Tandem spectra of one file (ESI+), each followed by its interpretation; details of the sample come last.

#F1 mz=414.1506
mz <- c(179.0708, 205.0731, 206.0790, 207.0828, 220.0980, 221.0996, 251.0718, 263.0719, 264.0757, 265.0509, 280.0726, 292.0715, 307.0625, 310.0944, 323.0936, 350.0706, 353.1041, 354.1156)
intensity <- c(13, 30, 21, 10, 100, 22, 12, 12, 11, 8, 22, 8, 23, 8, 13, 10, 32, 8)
ann <- c("C10H11O3+", "C8H13O6+", NA, NA, "C12H14NO3+", NA, "C16H11O3+", "C17H11O3+", NA, "C16H9O4+", NA, NA, NA, NA, "C19H15O5+ loss of C3H9NO2", NA, "C20H17O6+ loss of C2H7NO", NA)
Annotation?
Formula C22H23NO7, ion [M+H]+. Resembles Noscapine (c12c(cc3c(c1OC)C(C1OC(=O)c4c1ccc(OC)c4OC)N(C)CC3)OCO2) but not peak for peak; possibly an isomer. It comes off at 3.7 min.

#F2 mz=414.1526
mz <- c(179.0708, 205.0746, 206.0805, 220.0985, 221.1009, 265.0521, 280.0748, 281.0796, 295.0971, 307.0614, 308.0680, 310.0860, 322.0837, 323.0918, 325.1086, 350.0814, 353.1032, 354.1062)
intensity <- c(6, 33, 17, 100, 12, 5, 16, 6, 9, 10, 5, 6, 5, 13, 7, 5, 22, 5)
ann <- c("C10H11O3+", NA, "C11H12NO3+", "C12H14NO3+ (*C1c2c(cc3c(c2OC)OCO3)CCN1C)", NA, "C16H9O4+", NA, NA, "C18H15O4+", NA, NA, "C21H12NO2+", NA, "C19H15O5+ loss of C3H9NO2", "C19H17O5+ loss of C3H7NO2", NA, "C20H17O6+ loss of C2H7NO", NA)
What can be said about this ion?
Neutral formula C22H23NO7 ([M+H]+); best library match Noscapine, SMILES c12cc3c(c(OC)c1OCO2)C(C1OC(=O)c2c1ccc(OC)c2OC)N(C)CC3. Regioisomers cannot be ruled out by MS2. It comes off at 3.8 min.

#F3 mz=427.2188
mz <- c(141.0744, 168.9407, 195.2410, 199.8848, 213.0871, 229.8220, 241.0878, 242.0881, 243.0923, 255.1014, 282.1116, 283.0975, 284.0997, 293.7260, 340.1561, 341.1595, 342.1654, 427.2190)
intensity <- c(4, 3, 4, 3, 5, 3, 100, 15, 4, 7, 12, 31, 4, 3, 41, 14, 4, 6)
ann <- c(NA, NA, NA, NA, "C9H13N2O4+", NA, "C15H13O3+", NA, NA, "C16H15O3+", "C17H16NO3+", "C17H15O4+", NA, NA, "C20H22NO4+ loss of C4H9NO", NA, NA, "C24H31N2O5+ (precursor)")
What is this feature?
C24H31N2O5+; most likely C24H30N2O5 as [M+H]+. No structure assigned. Likely class: Coumarins and derivatives. It comes off at 3.8 min.
Chance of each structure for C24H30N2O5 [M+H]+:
- Cc1oc2cc3oc(=O)c(CCC(=O)NCCCN4CCOCC4)c(C)c3cc2c1C, p=12%
- Cc1coc2c(C)c3oc(=O)c(CCC(=O)NCCCN4CCOCC4)c(C)c3cc12, p=8%
- something else, p=80%

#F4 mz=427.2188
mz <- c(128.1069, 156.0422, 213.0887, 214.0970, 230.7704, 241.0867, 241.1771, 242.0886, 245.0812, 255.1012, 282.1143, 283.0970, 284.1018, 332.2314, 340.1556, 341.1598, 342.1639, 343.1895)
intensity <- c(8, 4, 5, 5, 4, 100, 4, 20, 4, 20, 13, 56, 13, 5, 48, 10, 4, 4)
ann <- c("C7H14NO+", NA, "C9H13N2O4+", NA, NA, "C15H13O3+", NA, NA, NA, NA, "C17H16NO3+", "C17H15O4+", NA, NA, "C20H22NO4+ loss of C4H9NO", NA, NA, "C21H27O4+ loss of C3H4N2O")
Which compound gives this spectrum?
C24H31N2O5+; most likely C24H30N2O5 as [M+H]+. No structure assigned. Likely class: Coumarins and derivatives. It comes off at 3.9 min.
Chance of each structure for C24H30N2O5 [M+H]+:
- Cc1oc2cc3oc(=O)c(CCC(=O)NCCCN4CCOCC4)c(C)c3cc2c1C, p=12%
- Cc1coc2c(C)c3oc(=O)c(CCC(=O)NCCCN4CCOCC4)c(C)c3cc12, p=8%
- something else, p=80%

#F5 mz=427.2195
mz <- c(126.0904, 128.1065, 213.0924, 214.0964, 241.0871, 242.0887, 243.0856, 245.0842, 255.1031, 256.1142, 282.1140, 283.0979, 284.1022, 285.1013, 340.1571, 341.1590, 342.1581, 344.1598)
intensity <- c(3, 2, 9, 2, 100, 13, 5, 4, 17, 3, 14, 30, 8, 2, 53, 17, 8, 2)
ann <- c(NA, NA, "C14H13O2+", NA, "C15H13O3+", NA, NA, NA, "C16H15O3+", NA, "C17H16NO3+", "C17H15O4+", NA, NA, "C20H22NO4+ loss of C4H9NO", NA, NA, NA)
Identity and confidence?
C24H31N2O5+; most likely C24H30N2O5 as [M+H]+. No structure assigned. It comes off at 3.9 min.
Chance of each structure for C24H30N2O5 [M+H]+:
- Cc1oc2cc3oc(=O)c(CCC(=O)NCCCN4CCOCC4)c(C)c3cc2c1C, p=12%
- Cc1coc2c(C)c3oc(=O)c(CCC(=O)NCCCN4CCOCC4)c(C)c3cc12, p=8%
- something else, p=80%

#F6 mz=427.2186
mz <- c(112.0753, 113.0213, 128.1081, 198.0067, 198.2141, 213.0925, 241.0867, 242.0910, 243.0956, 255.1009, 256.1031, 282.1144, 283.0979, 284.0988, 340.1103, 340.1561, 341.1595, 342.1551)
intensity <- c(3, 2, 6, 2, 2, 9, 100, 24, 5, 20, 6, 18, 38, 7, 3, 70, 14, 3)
ann <- c(NA, NA, "C7H14NO+", NA, NA, "C14H13O2+", "C15H13O3+", NA, NA, NA, NA, "C17H16NO3+", "C17H15O4+", NA, NA, "C20H22NO4+ loss of C4H9NO", NA, NA)
Best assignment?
C24H31N2O5+; most likely C24H30N2O5 as [M+H]+. No structure assigned. It comes off at 4.0 min.
Chance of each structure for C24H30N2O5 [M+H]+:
- Cc1oc2cc3oc(=O)c(CCC(=O)NCCCN4CCOCC4)c(C)c3cc2c1C, p=12%
- Cc1coc2c(C)c3oc(=O)c(CCC(=O)NCCCN4CCOCC4)c(C)c3cc12, p=8%
- something else, p=80%

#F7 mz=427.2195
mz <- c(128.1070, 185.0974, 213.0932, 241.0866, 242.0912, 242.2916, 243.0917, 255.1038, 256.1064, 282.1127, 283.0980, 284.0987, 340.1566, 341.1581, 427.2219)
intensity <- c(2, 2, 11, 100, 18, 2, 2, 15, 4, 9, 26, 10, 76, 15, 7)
ann <- c(NA, NA, "C14H13O2+", "C15H13O3+", NA, NA, NA, "C16H15O3+", NA, "C17H16NO3+", "C17H15O4+", NA, "C20H22NO4+ loss of C4H9NO", NA, "C24H31N2O5+ (precursor)")
What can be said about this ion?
C24H31N2O5+; most likely C24H30N2O5 as [M+H]+. No structure assigned. Likely class: Coumarins and derivatives. It comes off at 4.0 min.
Chance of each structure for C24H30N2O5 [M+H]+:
- Cc1oc2cc3oc(=O)c(CCC(=O)NCCCN4CCOCC4)c(C)c3cc2c1C, p=12%
- Cc1coc2c(C)c3oc(=O)c(CCC(=O)NCCCN4CCOCC4)c(C)c3cc12, p=8%
- something else, p=80%

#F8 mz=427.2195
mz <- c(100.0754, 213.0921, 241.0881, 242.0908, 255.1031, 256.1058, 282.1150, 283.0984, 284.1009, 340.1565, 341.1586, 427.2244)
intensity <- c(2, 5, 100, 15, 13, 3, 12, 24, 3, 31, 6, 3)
ann <- c(NA, "C14H13O2+", "C15H13O3+", NA, "C16H15O3+", NA, "C17H16NO3+", "C17H15O4+", NA, "C20H22NO4+ loss of C4H9NO", NA, "C24H31N2O5+ (precursor)")
Best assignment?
C24H31N2O5+; most likely C24H30N2O5 as [M+H]+. No structure assigned. Likely class: Coumarins and derivatives. It comes off at 4.1 min.
Chance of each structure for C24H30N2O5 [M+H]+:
- Cc1oc2cc3oc(=O)c(CCC(=O)NCCCN4CCOCC4)c(C)c3cc2c1C, p=12%
- Cc1coc2c(C)c3oc(=O)c(CCC(=O)NCCCN4CCOCC4)c(C)c3cc12, p=8%
- something else, p=80%

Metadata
MS platform: maXis
Preparation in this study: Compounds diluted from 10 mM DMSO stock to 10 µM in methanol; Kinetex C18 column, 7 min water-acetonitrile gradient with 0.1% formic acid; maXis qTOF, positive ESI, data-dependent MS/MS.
Study design: Spectral library of NIH Natural Product Library compounds, each acquired as a single pure compound at 10 µM in methanol by LC-MS/MS. There is no biological comparison; the runs serve as reference spectra.
Run type: standard
Material: natural product library compound MLS000876987
Method: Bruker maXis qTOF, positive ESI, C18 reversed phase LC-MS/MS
Study: NIH Natural Products Library
Accession: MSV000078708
